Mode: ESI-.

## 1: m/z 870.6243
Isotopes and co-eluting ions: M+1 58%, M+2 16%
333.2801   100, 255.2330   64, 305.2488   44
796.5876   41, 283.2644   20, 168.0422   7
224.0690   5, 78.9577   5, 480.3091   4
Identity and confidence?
Head-group and chain ions give phosphatidylcholine: PC 16:0_22:3, C46H86NO8P, [M+CH3COO]-. Elutes at 5.7 min. CE 30.
Fragment ions: 168.0422 C4H11NO4P-; 224.0690 C7H15NO5P-; 255.2330 C16H31O2-; 283.2644 C18H35O2-; 305.2488 C20H33O2-; 333.2801 C22H37O2-; 480.3091 C23H47NO7P-; 796.5876 C45H83NO8P- loss of C3H6O2

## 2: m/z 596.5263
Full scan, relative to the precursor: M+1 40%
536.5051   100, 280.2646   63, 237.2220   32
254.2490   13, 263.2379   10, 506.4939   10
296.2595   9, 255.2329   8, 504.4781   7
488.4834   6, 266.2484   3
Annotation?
Ion formula C36H70NO5-; adduct and structure open. Likely class: Sphingolipids. Elutes at 5.5 min. CE 30.
Fragment ions: 237.2220 C16H29O-; 254.2490 C16H32NO-; 255.2329 C16H31O2-; 263.2379 C18H31O-; 280.2646 C18H34NO-; 296.2595 C18H34NO2-; 488.4834 C33H62NO-; 504.4781 C33H62NO2- loss of C3H8O3; 506.4939 C33H64NO2- loss of C3H6O3; 536.5051 C34H66NO3- loss of C2H4O2

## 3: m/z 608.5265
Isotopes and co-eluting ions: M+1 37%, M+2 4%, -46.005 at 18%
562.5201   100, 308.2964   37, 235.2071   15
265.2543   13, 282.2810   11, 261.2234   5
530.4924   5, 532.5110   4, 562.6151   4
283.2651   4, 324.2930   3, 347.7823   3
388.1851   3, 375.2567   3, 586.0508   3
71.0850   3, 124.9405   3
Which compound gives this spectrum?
Ion formula C37H70NO5-; adduct and structure open. Elutes at 5.6 min. CE 30.
Fragment ions: 235.2071 C16H27O-; 265.2543 C18H33O-; 282.2810 C18H36NO-; 308.2964 C20H38NO-; 532.5110 C35H66NO2- loss of C2H4O3; 562.5201 C36H68NO3- loss of CH2O2

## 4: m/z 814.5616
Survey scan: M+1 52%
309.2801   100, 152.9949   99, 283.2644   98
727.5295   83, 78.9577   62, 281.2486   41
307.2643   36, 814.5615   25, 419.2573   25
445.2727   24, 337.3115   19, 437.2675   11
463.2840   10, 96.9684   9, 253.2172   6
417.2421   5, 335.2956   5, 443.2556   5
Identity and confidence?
PS 38:2, C44H82NO10P, [M-H]-; phosphatidylserine by its class-specific fragments. Elutes at 5.1 min. CE 30.
Fragment ions: 152.9949 C3H6O5P-; 253.2172 C16H29O2-; 281.2486 C18H33O2-; 283.2644 C18H35O2-; 307.2643 C20H35O2-; 309.2801 C20H37O2-; 335.2956 C22H39O2-; 337.3115 C22H41O2-; 419.2573 C21H40O6P-; 437.2675 C21H42O7P-; 443.2556 C23H40O6P-; 445.2727 C23H42O6P-; 463.2840 C23H44O7P-; 727.5295 C41H76O8P- loss of C3H5NO2; 814.5615 C44H81NO10P- precursor

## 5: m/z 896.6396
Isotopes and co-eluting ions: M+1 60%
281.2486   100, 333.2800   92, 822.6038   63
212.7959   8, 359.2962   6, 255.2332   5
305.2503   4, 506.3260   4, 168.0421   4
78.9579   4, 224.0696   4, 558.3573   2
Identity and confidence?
phosphatidylcholine; PC 18:1_22:3; C48H88NO8P; [M+CH3COO]-. Chain lengths come from the fragments; sn-positions and double-bond positions are open. Elutes at 5.8 min. CE 30.
Fragment ions: 255.2332 C16H31O2-; 281.2486 C18H33O2-; 333.2800 C22H37O2-; 359.2962 C24H39O2-; 822.6038 C47H85NO8P- loss of C3H6O2

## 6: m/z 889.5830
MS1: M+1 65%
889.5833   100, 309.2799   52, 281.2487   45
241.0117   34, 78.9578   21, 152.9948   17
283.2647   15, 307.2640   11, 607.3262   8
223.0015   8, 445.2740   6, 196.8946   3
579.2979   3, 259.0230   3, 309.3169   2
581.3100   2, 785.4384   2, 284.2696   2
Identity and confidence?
PI 18:1_20:1, C47H87O13P, [M-H]-; phosphatidylinositol by its class-specific fragments. Elutes at 5.0 min. CE 30.
Fragment ions: 152.9948 C3H6O5P-; 223.0015 C6H8O7P-; 241.0117 C6H10O8P-; 259.0230 C6H12O9P-; 281.2487 C18H33O2-; 283.2647 C18H35O2-; 307.2640 C20H35O2-; 309.2799 C20H37O2-; 309.3169 C21H41O-; 445.2740 C30H37O3-; 581.3100 C27H50O11P-; 607.3262 C29H52O11P-; 889.5833 C47H86O13P- precursor

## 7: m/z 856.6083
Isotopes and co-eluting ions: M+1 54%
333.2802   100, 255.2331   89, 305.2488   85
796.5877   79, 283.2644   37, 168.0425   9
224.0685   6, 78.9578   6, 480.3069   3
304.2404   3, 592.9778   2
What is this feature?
PC 38:3, C46H86NO8P, [M+HCOO]-; phosphatidylcholine by its class-specific fragments. Elutes at 5.7 min. CE 30.
Fragment ions: 168.0425 C4H11NO4P-; 224.0685 C7H15NO5P-; 255.2331 C16H31O2-; 283.2644 C18H35O2-; 305.2488 C20H33O2-; 333.2802 C22H37O2-; 796.5877 C45H83NO8P- loss of C2H4O2

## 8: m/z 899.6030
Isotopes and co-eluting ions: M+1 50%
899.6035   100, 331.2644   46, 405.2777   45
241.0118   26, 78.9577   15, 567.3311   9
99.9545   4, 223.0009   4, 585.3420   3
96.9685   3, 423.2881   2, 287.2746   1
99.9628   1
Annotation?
Ion C49H88O12P-, likely [M-H]- of C49H89O12P; structure open. Likely class: Glycerophospholipids. Elutes at 5.1 min. CE 30.
Fragment ions: 223.0009 C6H8O7P-; 241.0118 C6H10O8P-; 331.2644 C22H35O2-; 405.2777 C21H42O5P-; 567.3311 C27H52O10P-; 585.3420 C27H54O11P-; 899.6035 C49H88O12P- precursor

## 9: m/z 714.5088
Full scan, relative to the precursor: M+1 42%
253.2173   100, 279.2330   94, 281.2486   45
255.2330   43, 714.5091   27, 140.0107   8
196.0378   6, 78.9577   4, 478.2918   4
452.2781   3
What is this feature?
Level 3: PE 34:2 | C39H74NO8P | [M-H]-. Elutes at 5.1 min. CE 30.
Fragment ions: 196.0378 C5H11NO5P-; 253.2173 C16H29O2-; 255.2330 C16H31O2-; 279.2330 C18H31O2-; 281.2486 C18H33O2-; 714.5091 C39H73NO8P- precursor

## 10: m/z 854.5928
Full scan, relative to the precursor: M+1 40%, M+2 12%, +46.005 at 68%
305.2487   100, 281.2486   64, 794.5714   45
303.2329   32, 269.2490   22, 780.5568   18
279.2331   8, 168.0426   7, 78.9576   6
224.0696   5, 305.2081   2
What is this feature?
Ion C47H85NO10P-, likely [M+HCOO]- of C46H84NO8P; structure open. Elutes at 5.1 min. CE 30.
Fragment ions: 168.0426 C4H11NO4P-; 224.0696 C7H15NO5P-; 269.2490 C17H33O2-; 279.2331 C18H31O2-; 281.2486 C18H33O2-; 303.2329 C20H31O2-; 305.2487 C20H33O2-; 780.5568 C44H79NO8P- loss of C3H6O2; 794.5714 C45H81NO8P- loss of C2H4O2

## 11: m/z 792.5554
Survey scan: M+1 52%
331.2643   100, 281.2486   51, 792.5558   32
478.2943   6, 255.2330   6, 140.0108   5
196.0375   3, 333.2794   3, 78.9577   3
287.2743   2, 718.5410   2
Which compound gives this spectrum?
[M-H]- of PE 18:1_22:4, C45H80NO8P (rule-based lipid annotation). Elutes at 5.5 min. CE 30.
Fragment ions: 140.0108 C2H7NO4P-; 255.2330 C16H31O2-; 281.2486 C18H33O2-; 331.2643 C22H35O2-; 478.2943 C23H45NO7P-; 792.5558 C45H79NO8P- precursor

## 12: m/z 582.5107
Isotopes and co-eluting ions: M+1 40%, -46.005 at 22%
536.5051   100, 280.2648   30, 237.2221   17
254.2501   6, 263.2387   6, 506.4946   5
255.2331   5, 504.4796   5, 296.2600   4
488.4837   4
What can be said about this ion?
Ion formula C35H68NO5-; adduct and structure open. Likely class: Sphingolipids. Elutes at 5.5 min. CE 30.
Fragment ions: 237.2221 C16H29O-; 255.2331 C16H31O2-; 263.2387 C18H31O-; 280.2648 C18H34NO-; 296.2600 C18H34NO2-; 488.4837 C33H62NO- loss of C2H6O4; 504.4796 C33H62NO2- loss of C2H6O3; 506.4946 C33H64NO2- loss of C2H4O3; 536.5051 C34H66NO3- loss of CH2O2

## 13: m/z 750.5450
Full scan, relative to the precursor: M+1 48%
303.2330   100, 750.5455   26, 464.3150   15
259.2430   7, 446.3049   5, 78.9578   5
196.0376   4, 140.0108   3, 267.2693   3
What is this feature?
Ion C43H77NO7P-, likely [M-H]- of C43H78NO7P; structure open. Likely class: Glycerophospholipids. Elutes at 5.9 min. CE 30.
Fragment ions: 259.2430 C19H31-; 303.2330 C20H31O2-; 446.3049 C23H45NO5P-; 464.3150 C23H47NO6P-; 750.5455 C43H77NO7P- precursor

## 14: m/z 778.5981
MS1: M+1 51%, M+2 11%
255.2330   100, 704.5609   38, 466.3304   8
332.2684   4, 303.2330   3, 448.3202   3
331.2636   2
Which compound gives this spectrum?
Ion C42H85NO9P-, likely [M+CH3COO]- of C40H82NO7P; structure open. Elutes at 5.7 min. CE 30.
Fragment ions: 255.2330 C16H31O2-; 466.3304 C23H49NO6P-; 704.5609 C39H79NO7P- loss of C3H6O2

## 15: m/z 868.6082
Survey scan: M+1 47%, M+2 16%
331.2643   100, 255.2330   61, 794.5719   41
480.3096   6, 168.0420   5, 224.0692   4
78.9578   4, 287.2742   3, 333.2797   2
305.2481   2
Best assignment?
Lipid: PC 16:0_22:4 (C46H84NO8P, [M+CH3COO]-). Elutes at 5.3 min. CE 30.
Fragment ions: 224.0692 C7H15NO5P-; 255.2330 C16H31O2-; 331.2643 C22H35O2-; 480.3096 C23H47NO7P-; 794.5719 C45H81NO8P- loss of C3H6O2

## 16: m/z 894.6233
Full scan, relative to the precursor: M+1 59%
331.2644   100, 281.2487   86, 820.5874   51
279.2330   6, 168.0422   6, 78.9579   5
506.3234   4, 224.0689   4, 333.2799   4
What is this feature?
Head-group and chain ions give phosphatidylcholine: PC 18:1_22:4, C48H86NO8P, [M+CH3COO]-. Chain lengths come from the fragments; sn-positions and double-bond positions are open. Elutes at 5.3 min. CE 30.
Fragment ions: 168.0422 C4H11NO4P-; 279.2330 C18H31O2-; 281.2487 C18H33O2-; 331.2644 C22H35O2-; 820.5874 C47H83NO8P- loss of C3H6O2

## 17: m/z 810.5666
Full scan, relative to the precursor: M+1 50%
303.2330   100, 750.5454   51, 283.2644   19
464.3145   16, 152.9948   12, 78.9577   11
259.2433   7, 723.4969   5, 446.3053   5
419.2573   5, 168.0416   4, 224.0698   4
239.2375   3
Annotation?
Ion C45H81NO9P-, likely [M+HCOO]- of C44H80NO7P; structure open. Elutes at 5.1 min. CE 30.
Fragment ions: 152.9948 C3H6O5P-; 259.2433 C19H31-; 283.2644 C18H35O2-; 303.2330 C20H31O2-; 419.2573 C21H40O6P-; 464.3145 C23H47NO6P-; 723.4969 C41H72O8P- loss of C4H9NO; 750.5454 C43H77NO7P- loss of C2H4O2

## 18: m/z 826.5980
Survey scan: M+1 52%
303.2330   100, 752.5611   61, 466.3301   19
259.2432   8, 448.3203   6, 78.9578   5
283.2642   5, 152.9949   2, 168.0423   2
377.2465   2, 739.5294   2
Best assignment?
Ion C46H85NO9P-, likely [M+CH3COO]- of C44H82NO7P; structure open. Elutes at 5.2 min. CE 30.
Fragment ions: 259.2432 C19H31-; 283.2642 C18H35O2-; 303.2330 C20H31O2-; 448.3203 C23H47NO5P-; 466.3301 C23H49NO6P-; 752.5611 C43H79NO7P- loss of C3H6O2

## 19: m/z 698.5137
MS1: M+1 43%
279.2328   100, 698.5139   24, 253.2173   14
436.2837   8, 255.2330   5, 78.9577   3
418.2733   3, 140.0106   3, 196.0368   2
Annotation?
Ion C39H73NO7P-, likely [M-H]- of C39H74NO7P; structure open. Elutes at 5.4 min. CE 30.
Fragment ions: 253.2173 C16H29O2-; 255.2330 C16H31O2-; 279.2328 C18H31O2-; 436.2837 C21H43NO6P-; 698.5139 C39H73NO7P- precursor

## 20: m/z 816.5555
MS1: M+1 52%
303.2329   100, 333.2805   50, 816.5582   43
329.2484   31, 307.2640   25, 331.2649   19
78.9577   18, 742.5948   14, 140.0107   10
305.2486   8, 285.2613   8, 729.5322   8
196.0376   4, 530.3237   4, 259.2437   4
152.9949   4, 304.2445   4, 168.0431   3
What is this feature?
Level 3: PE 42:7 | C47H80NO8P | [M-H]-. Elutes at 5.4 min. CE 30.
Fragment ions: 140.0107 C6H4O4-•; 196.0376 C5H11NO5P-; 303.2329 C20H31O2-; 305.2486 C20H33O2-; 307.2640 C20H35O2-; 329.2484 C22H33O2-; 331.2649 C22H35O2-; 333.2805 C22H37O2-; 530.3237 C27H49NO7P-; 816.5582 C47H79NO8P- precursor

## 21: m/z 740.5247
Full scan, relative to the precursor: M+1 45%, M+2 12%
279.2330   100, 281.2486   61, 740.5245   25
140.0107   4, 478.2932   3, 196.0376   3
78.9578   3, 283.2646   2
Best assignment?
Lipid: PE 18:1_18:2 (C41H76NO8P, [M-H]-). Double-bond positions are not determined. Elutes at 5.1 min. CE 30.
Fragment ions: 279.2330 C18H31O2-; 281.2486 C18H33O2-; 740.5245 C41H75NO8P- precursor

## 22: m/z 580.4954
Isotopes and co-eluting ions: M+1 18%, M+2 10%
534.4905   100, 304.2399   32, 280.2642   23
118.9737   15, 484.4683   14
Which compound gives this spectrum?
Ion formula C35H66NO5-; adduct and structure open. Elutes at 5.0 min. CE 30.
Fragment ions: 280.2642 C18H34NO-; 304.2399 C20H32O2-•; 534.4905 C34H64NO3- loss of CH2O2

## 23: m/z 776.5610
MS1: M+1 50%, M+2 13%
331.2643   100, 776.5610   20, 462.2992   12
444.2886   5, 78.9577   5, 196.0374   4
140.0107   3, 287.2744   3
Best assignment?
Ion C45H79NO7P-, likely [M-H]- of C45H80NO7P; structure open. Elutes at 5.8 min. CE 30.
Fragment ions: 331.2643 C22H35O2-; 444.2886 C23H43NO5P-; 462.2992 C23H45NO6P-; 776.5610 C45H79NO7P- precursor

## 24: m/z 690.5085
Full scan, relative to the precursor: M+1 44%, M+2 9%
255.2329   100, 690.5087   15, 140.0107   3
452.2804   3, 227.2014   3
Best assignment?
Lipid: PE 16:0_16:0 (C37H74NO8P, [M-H]-). The spectrum gives chain length, not branching or attachment site. Elutes at 5.5 min. CE 30.
Fragment ions: 255.2329 C16H31O2-; 690.5087 C37H73NO8P- precursor

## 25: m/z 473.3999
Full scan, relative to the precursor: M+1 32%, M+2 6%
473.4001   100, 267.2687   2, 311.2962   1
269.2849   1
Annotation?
Ion C31H53O3-, likely [M-H]- of C31H54O3; structure open. Elutes at 5.3 min. CE 30.
Structure candidates for C31H54O3 [M-H]-, most likely first: octadecyl 3-(3-tert-butyl-4-hydroxyphenyl)propanoate, CCCCCCCCCCCCCCCCCCOC(=O)CCc1ccc(O)c(C(C)(C)C)c1, p=13%; something else, p=87%
Fragment ions: 267.2687 C18H35O-; 269.2849 C18H37O-; 311.2962 C20H39O2-; 473.4001 C31H53O3- precursor

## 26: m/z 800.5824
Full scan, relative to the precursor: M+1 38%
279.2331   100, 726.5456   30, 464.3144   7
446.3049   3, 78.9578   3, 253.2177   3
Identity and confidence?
Ion C44H83NO9P-, likely [M+CH3COO]- of C42H80NO7P; structure open. Elutes at 5.2 min. CE 30.
Fragment ions: 279.2331 C18H31O2-; 464.3144 C23H47NO6P-; 726.5456 C41H77NO7P- loss of C3H6O2

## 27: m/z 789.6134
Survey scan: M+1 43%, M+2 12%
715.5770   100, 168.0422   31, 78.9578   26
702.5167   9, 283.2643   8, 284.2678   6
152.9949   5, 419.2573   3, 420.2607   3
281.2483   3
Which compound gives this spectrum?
Ion C43H86N2O8P-, likely [M+CH3COO]- of C41H83N2O6P; structure open. Elutes at 5.3 min. CE 30.
Fragment ions: 168.0422 C4H11NO4P-; 283.2643 C18H35O2-; 715.5770 C40H80N2O6P- loss of C3H6O2

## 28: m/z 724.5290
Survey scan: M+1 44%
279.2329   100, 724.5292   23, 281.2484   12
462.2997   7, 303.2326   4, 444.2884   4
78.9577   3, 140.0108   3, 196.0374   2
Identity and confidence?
Ion C41H75NO7P-, likely [M-H]- of C41H76NO7P; structure open. Elutes at 5.4 min. CE 30.
Fragment ions: 279.2329 C18H31O2-; 281.2484 C18H33O2-; 303.2326 C20H31O2-; 462.2997 C23H45NO6P-; 724.5292 C41H75NO7P- precursor

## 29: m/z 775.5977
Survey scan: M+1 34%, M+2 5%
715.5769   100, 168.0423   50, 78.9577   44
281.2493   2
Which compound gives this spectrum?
[M+HCOO]- of SM 36:1;O2, C41H83N2O6P. Elutes at 5.2 min. CE 30.
Fragment ions: 168.0423 C4H11NO4P-; 715.5769 C40H80N2O6P- loss of C2H4O2

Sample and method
Organism: Homo sapiens
Instrument: Thermo Q Exactive HF hybrid Orbitrap
Preparation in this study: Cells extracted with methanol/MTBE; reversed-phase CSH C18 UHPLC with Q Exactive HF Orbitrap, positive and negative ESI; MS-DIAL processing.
Genotype: HADHA mutant
Mass range: lowmz
Time: 12 days
Method: reversed phase C18, negative mode
Material: iPSC-derived cardiomyocytes
Treatment: fatty acid supplementation
Title: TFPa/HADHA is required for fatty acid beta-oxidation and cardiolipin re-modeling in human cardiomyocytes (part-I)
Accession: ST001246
